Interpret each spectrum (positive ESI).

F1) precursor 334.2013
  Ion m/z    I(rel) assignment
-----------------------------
  85.0650         4  C5H9O+
  93.0700         4   C7H9+
  95.0855         6  C7H11+
 107.0856         5  C8H11+
 109.0647         5  C7H9O+
 119.0856         5  C9H11+
 121.1011         6
 123.0802         4 C8H11O+
 133.1014         5 C10H13+
 135.0440        15 C8H7O2+
 135.0803         4
 136.0473        11
 137.0961         4 C9H13O+
 159.1169         6 C12H15+
 168.0651         6 C8H10NO3+
 169.0693         6
 171.1170         4 C13H15+
 173.1323         4 C13H17+
 187.1116         5 C13H15O+
 236.0376         6
 243.1748         7 C17H23O+ loss of C2H5NO3
 253.1591         6 C18H21O+ loss of CH7NO3
 271.1331         5 C17H19O3+ loss of C2H9NO
 271.1688        29 C18H23O2+ loss of CH5NO2
 288.1649         5
 299.0619        20
 299.1277         8
 299.1635        53 C19H23O3+ loss of H2O + NH3
 302.1211        44
 316.0979        10
 316.1589         6
 316.1955        10
 317.1394         8
 317.1744       100 C19H25O4+ loss of NH3
 334.2053        15
Annotation: Ion C19H28NO4+, likely [M+NH4]+ of C19H24O4; structure open. RT 461 s.

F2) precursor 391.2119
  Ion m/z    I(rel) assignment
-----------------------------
  81.0700         7   C6H9+
  95.0856        10  C7H11+
 107.0856        11  C8H11+
 109.0647        11  C7H9O+
 109.1012         8  C8H13+
 119.0855        10  C9H11+
 121.1013         9
 123.0804         9 C8H11O+
 133.1013         8 C10H13+
 135.0806         9
 137.0960         6 C9H13O+
 145.1012         8 C11H13+
 149.0234       100 C8H5O3+
 149.0963         7 C10H13O+
 157.1009         7 C12H13+
 159.0807         6 C11H11O+
 159.1171         7 C12H15+
 161.0963         9 C11H13O+
 165.0910         7 C10H13O2+
 167.0340        11 C8H7O4+
 171.1166         7 C13H15+
 173.0961         8 C12H13O+
 209.0806        10 C11H13O4+
 225.1276         6 C16H17O+
 299.1643         7 C19H23O3+ loss of C3H8O3
 309.1847         7 C21H25O2+ loss of CH6O4
 323.2410        16
 327.1586         7 C20H23O4+ loss of C2H8O2
 327.1959         8 C21H27O3+ loss of CH2O2 + H2O
 345.1733         8
 345.2057         8 C21H29O4+ loss of CH2O2
 355.1905        13 C22H27O4+ loss of 2 H2O
 373.1631        12
 373.2009        15 C22H29O5+ loss of H2O
 374.2050         9
 391.2105        32 precursor
Annotation: The ion is C22H31O6+. RT 467 s.

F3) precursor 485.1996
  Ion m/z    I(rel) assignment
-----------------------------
  81.0698         2   C6H9+
  93.0701         2   C7H9+
  95.0855         2  C7H11+
 105.0700         2   C8H9+
 107.0855         3  C8H11+
 109.0648         2  C7H9O+
 119.0856         3  C9H11+
 121.1013         3
 123.0803         3 C8H11O+
 131.0853         2 C10H11+
 133.1012         3 C10H13+
 135.0807         3
 137.0956         2 C9H13O+
 145.1013         3 C11H13+
 147.1168         3 C11H15+
 149.0964         3 C10H13O+
 157.1011         2 C12H13+
 159.1169         3 C12H15+
 161.0963         3 C11H13O+
 173.0957         3 C12H13O+
 175.1115         2 C12H15O+
 187.1119         2 C13H15O+
 195.0632        12 C8H12NaO4+
 205.1219         2 C13H17O2+
 209.0785        17 C9H14NaO4+
 213.0734        15 C8H14NaO5+
 227.0884         2 C9H16NaO5+
 281.0988         6 C12H18NaO6+
 295.1151        34 C13H20NaO6+
 299.1100        14 C12H20NaO7+
 313.1257        12 C13H22NaO7+
 381.1523        19 C17H26NaO8+
 385.1452         2
 399.1629        12 C17H28NaO9+ loss of C4H6O2
 467.2443         2
 485.1987       100 precursor
Annotation: Ion C21H34NaO11+, likely [M+Na]+ of C21H34O11; structure open. Likely class: Carboxylic acids and derivatives. RT 471 s.
Structure candidates for C21H34O11 [M+Na]+, most likely first: COC(=O)CC(C)OC(=O)CC(C)OC(=O)CC(C)OC(=O)CC(C)OC(=O)CC(C)O (in silico), p=20%; something else, p=80%

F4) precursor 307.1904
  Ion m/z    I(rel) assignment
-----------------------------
  81.0700        31   C6H9+
  83.0492        20
  93.0698        23   C7H9+
  95.0491        20
  95.0855        31  C7H11+
  99.0440        35
 107.0855        28  C8H11+
 109.0647        26  C7H9O+
 109.1012        26  C8H13+
 119.0855        25  C9H11+
 121.1013        18
 123.0803        20 C8H11O+
 133.1012        22 C10H13+
 135.0804        22
 135.1166        18
 137.1324        32
 145.1013        25 C11H13+
 147.1167        19 C11H15+
 149.0961        24 C10H13O+
 159.1168        24 C12H15+
 161.0962        18 C11H13O+
 173.1323        26
 187.1118        20 C13H15O+
 189.1273        19 C13H17O+
 201.1634        23
 205.1222        21 C13H17O2+
 229.1230        18 C15H17O2+ loss of C3H10O2
 229.1585        20 C16H21O+ loss of C2H6O3
 231.1379        19 C15H19O2+ loss of C3H8O2
 243.1741        25 C17H23O+ loss of CH2O2 + H2O
 247.1695        29 C16H23O2+ loss of C2H4O2
 261.1848        32 C17H25O2+ loss of CH2O2
 271.1693        30 C18H23O2+ loss of 2 H2O
 289.1440        20
 289.1797        67 C18H25O3+ loss of H2O
 307.1894       100 precursor
Annotation: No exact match. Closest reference: parthenolide, C=C1C(=O)OC2C1CCC(C)=CCCC1(C)OC21 ([M+H]+ 249.1485), shifted by +58.0419 (+C3H6O). (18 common, 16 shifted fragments) So [M+H]+ of C18H26O4. The formula is firmer than the structure. RT 479 s.

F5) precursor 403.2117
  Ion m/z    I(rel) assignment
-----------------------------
  81.0699        23   C6H9+
  83.0492        17  C5H7O+
  93.0699        21   C7H9+
  95.0490        17  C6H7O+
  95.0854        32  C7H11+
 105.0698        15   C8H9+
 107.0854        30  C8H11+
 109.0647        18  C7H9O+
 109.1010        20  C8H13+
 119.0854        28  C9H11+
 121.1009        20
 123.0805        20 C8H11O+
 131.0853        18 C10H11+
 133.1010        25 C10H13+
 135.0805        23
 137.0959        16 C9H13O+
 145.1009        23 C11H13+
 147.0801        19 C10H11O+
 147.1167        16 C11H15+
 149.0961        20 C10H13O+
 151.0755        16 C9H11O2+
 157.1012        18 C12H13+
 159.1166        21 C12H15+
 161.0960        21 C11H13O+
 163.1112        19 C11H15O+
 173.0960        17 C12H13O+
 175.1118        16 C12H15O+
 189.1277        15 C13H17O+
 297.1846        16 C20H25O2+
 325.1801        15 C21H25O3+ loss of C2H6O3
 339.1954        25 C22H27O3+ loss of CH2O2 + H2O
 357.2074        21
 367.1874        18
 385.1538        19
 385.2011        46 C23H29O5+ loss of H2O
 403.2099       100 precursor
Annotation: The ion is C23H31O6+. RT 502 s.

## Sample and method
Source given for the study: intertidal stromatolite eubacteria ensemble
Mass spectrometer: Q Exactive
Sample: setting: stromatolite barrage pool; method: C18 reverse phase, positive ESI, Q Exactive; site: S5; material: pool water (dissolved organic matter)
Dataset: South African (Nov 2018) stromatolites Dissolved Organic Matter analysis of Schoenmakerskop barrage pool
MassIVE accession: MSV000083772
